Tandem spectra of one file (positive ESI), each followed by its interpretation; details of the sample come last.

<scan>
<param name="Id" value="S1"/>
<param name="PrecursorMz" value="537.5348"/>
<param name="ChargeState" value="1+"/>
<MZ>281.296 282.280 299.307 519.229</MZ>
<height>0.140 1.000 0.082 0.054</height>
<ann>"" "C18H36NO+" "" ""</ann>
</scan>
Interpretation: C34H69N2O2+; most likely C34H68N2O2 as [M+H]+. No structure assigned. Likely class: Fatty Acyls. Estimated probability 0.99. Retention 19.5 min. Energy setting: 50.
Chance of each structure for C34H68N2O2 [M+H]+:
N-[2-(hexadecanoylamino)ethyl]hexadecanamide, CCCCCCCCCCCCCCCC(=O)NCCNC(=O)CCCCCCCCCCCCCCC, p=56%
2-hexyl-N-[2-(2-hexyldecanoylamino)ethyl]decanamide, CCCCCCCCC(CCCCCC)C(=O)NCCNC(=O)C(CCCCCC)CCCCCCCC, p=4%
something else, p=40%

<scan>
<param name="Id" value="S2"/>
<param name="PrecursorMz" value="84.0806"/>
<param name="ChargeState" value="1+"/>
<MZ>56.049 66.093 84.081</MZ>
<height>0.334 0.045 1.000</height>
<ann>"C3H6N+" "" "precursor"</ann>
</scan>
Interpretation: Ion formula C5H10N+; adduct and structure open. Estimated probability 1.00. Retention 19.5 min. Energy setting: 50.

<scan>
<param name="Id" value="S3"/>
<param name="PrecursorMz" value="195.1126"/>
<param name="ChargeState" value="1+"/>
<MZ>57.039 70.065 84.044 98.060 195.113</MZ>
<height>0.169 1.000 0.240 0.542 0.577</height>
<ann>"" "C4H8N+" "C4H6NO+" "C5H8NO+" "precursor"</ann>
</scan>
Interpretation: Ion formula C10H15N2O2+; adduct and structure open. Estimated probability 0.99. Retention 19.5 min. Energy setting: 50.

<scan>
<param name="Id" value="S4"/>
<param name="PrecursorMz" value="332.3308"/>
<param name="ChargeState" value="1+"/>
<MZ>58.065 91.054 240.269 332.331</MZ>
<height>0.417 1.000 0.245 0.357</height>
<ann>"C3H8N+" "C7H7+" "C16H34N+" "precursor"</ann>
</scan>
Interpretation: [M]+ of C23H42N: Benzyl-dimethyl-tetradecylammonium, CCCCCCCCCCCCCC[N+](C)(C)Cc1ccccc1, or an isomer much like it. Estimated probability 0.97. Retention 19.6 min. Energy setting: 50.
Chance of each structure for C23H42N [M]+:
Benzyl-dimethyl-tetradecylammonium, CCCCCCCCCCCCCC[N+](C)(C)Cc1ccccc1, p=97%
something else, p=3%

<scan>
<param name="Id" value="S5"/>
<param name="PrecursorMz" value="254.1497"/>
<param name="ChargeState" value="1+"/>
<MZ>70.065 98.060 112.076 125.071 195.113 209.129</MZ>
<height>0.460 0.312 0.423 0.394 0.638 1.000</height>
<ann>"C4H8N+" "C5H8NO+" "C6H10NO+" "C6H9N2O+" "C10H15N2O2+" "C11H17N2O2+"</ann>
</scan>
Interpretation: Ion formula C12H20N3O3+; adduct and structure open. Estimated probability 0.92. Retention 19.5 min. Energy setting: 50.

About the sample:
Species: Escherichia coli
MS platform: Thermo Orbitrap Exploris 240
Sample metadata: material: culture supernatant; dose: 4x MIC; strain: clinical isolate; time: 4 h
Title: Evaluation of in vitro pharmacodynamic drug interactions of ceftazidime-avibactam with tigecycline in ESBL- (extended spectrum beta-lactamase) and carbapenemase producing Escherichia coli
